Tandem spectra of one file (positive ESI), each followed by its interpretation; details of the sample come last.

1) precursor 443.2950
443.2972 (999, C20H39N6O5+ precursor), 128.1080 (260, C7H14NO+), 175.1185 (254, C6H15N4O2+), 271.1762 (250, C12H23N4O3+), 158.0954 (96, C11H12N+), 441.2147 (87), 156.1123 (81, C7H14N3O+), 284.1271 (79), 147.0439 (78, C9H7O2+), 177.0518 (66), 116.0706 (64, C5H10NO2+), 272.1816 (58), 289.0429 (58), 112.0868 (56, C5H10N3+), 185.1680 (54)
-> Ion C20H39N6O5+, likely [M+H]+ of C20H38N6O5; structure open. (p = 0.90). Observed at 2.5 min.
Candidates for C20H38N6O5 [M+H]+, with the chance of each: Leupeptin acid, CC(=O)NC(CC(C)C)C(=O)NC(CC(C)C)C(=O)NC(CCCN=C(N)N)C(=O)O, p=0.11; none of these, p=0.89

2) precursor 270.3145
270.3145 (999, C18H40N+ precursor), 158.1894 (131, C10H24N+), 230.1425 (55), 156.1736 (45, C10H22N+)
-> Ion formula C18H40N+; adduct and structure open. Class: Organonitrogen compounds. (p = 0.99). Observed at 5.4 min.

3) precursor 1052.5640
1034.5541 (999, C50H84NO21+ (H2O lost)), 578.4034 (813), 1035.5560 (651), 416.3508 (400, C27H46NO2+), 255.2105 (275, C19H27+), 579.4052 (261), 145.0495 (221, C6H9O4+), 1036.5576 (183), 273.2199 (168, C19H29O+), 163.0592 (140, C6H11O5+), 417.3531 (124), 1016.5431 (93, C50H82NO20+ (2 H2O lost)), 256.2154 (89), 1050.5430 (79), 398.3406 (74, C27H44NO+), 127.0388 (74, C6H7O3+), 435.2744 (67, C25H39O6+), 274.2264 (65), 580.4089 (64), 114.0916 (60, C6H12NO+), 1037.5593 (56), 161.1317 (52, C12H17+), 97.0297 (52, C5H5O2+), 1049.5427 (52), 1017.5380 (48), 115.0398 (46, C5H7O3+), 133.0504 (46, C5H9O4+), 253.1906 (46), 147.1154 (42, C11H15+), 295.1001 (40, C11H19O9+), 126.1265 (40), 133.0990 (39), 1032.5466 (39), 1048.5311 (39), 412.3209 (38), 414.3311 (32)
-> Ion formula C50H86NO22+; adduct and structure open. (p = 0.99). Observed at 3.2 min.

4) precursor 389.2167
137.0967 (999, C9H13O+), 147.1167 (292, C11H15+), 189.1261 (291, C13H17O+), 209.1519 (278, C13H21O2+), 149.0957 (273, C10H13O+), 207.1380 (256, C13H19O2+), 153.0912 (254, C9H13O2+), 191.1423 (233, C13H19O+), 107.0853 (218, C8H11+), 161.1321 (217, C12H17+), 123.0817 (214, C8H11O+), 135.0807 (204, C9H11O+), 119.0853 (167, C9H11+), 138.0987 (126), 163.1476 (123, C12H19+), 133.1016 (104, C10H13+), 179.1398 (102), 163.1120 (100, C11H15O+), 121.0998 (98, C9H13+), 151.1106 (94, C10H15O+), 177.0544 (88), 149.1332 (82, C11H17+), 173.1340 (81), 135.1177 (80, C10H15+), 109.0657 (78, C7H9O+), 159.1157 (75, C12H15+), 225.1486 (75, C13H21O3+), 105.0697 (72, C8H9+), 109.1006 (71, C8H13+), 133.0652 (71, C9H9O+), 171.1171 (67, C13H15+), 124.0834 (65), 147.0803 (60, C10H11O+), 139.1107 (58, C9H15O+), 151.0740 (57, C9H11O2+), 150.0992 (54)
-> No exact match. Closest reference: 2-Cyclohexen-1-one, 4-[(1E)-3-(beta-D-glucopyranosyloxy)-4-hydroxy-1-buten-1-yl]-3,5,5-trimethyl-, (4R)-, CC1=C(C=CC(CO)OC2OC(CO)C(O)C(O)C2O)C(C)(C)CC(=O)C1 ([M+H]+ 387.2013), shifted by +2.0157 (+H2). 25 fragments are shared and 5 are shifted. So [M+H]+ of C19H32O8. Treat the relationship as a lead only. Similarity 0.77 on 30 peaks. Observed at 2.6 min.

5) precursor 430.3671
430.3666 (999, C28H48NO2+ precursor), 412.3564 (123, C28H46NO+ (H2O lost)), 273.2161 (109), 255.2088 (85, C19H27+), 416.3440 (73), 414.3345 (62, C27H44NO2+ (CH4 lost)), 137.0556 (61)
-> Ion formula C28H48NO2+; adduct and structure open. (p = 0.96). Observed at 3.7 min.

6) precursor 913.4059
191.1427 (999, C13H19O+), 209.1528 (709, C13H21O2+), 211.1693 (635, C13H23O2+), 133.1015 (490, C10H13+), 137.0968 (332, C9H13O+), 193.1567 (225), 151.1110 (181, C10H15O+), 192.1468 (143), 135.1153 (137), 303.0493 (123, C15H11O7+), 149.1328 (121, C11H17+), 163.1483 (117, C12H19+), 210.1575 (90), 175.1488 (86, C13H19+), 109.1004 (85, C8H13+), 107.0848 (84, C8H11+), 173.1338 (74, C13H17+), 135.0817 (73, C9H11O+), 138.0968 (72), 121.1026 (70), 109.0294 (66, C6H5O2+), 315.0499 (58, C16H11O7+), 421.1821 (57), 231.0504 (56, C9H11O7+), 134.1036 (56), 212.1713 (51), 194.1617 (50), 479.1940 (48), 457.2043 (48), 165.1295 (47), 458.2101 (47), 136.1212 (42), 150.1382 (39), 125.0957 (38), 127.0399 (38), 123.1162 (36)
-> Ion formula C44H65O20+; adduct and structure open. (p = 0.92). Observed at 3.3 min.
Candidates for C22H32O10 [2M+H]+, with the chance of each: CC1=CC(=O)CC(C)(C)C1C=CC(C)OC1OC(COC(=O)CC(=O)O)C(O)C(O)C1O (in silico), p=0.19; none of these, p=0.81

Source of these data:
Species: Solanum lycopersicum
Mass spectrometer: maXis
Preparation in this study: Tissue extracted in 2:2:1 ethyl acetate:methanol:water with bead beating, dried, resuspended in 9:1 methanol:water; C18 Kinetex UHPLC, water/acetonitrile formic acid gradient, Bruker maXis QTOF ESI positive DDA.
Material: petiole
Method: maXis QTOF, C18, positive mode
Data set: 3D Nightshade MaXis
Accession: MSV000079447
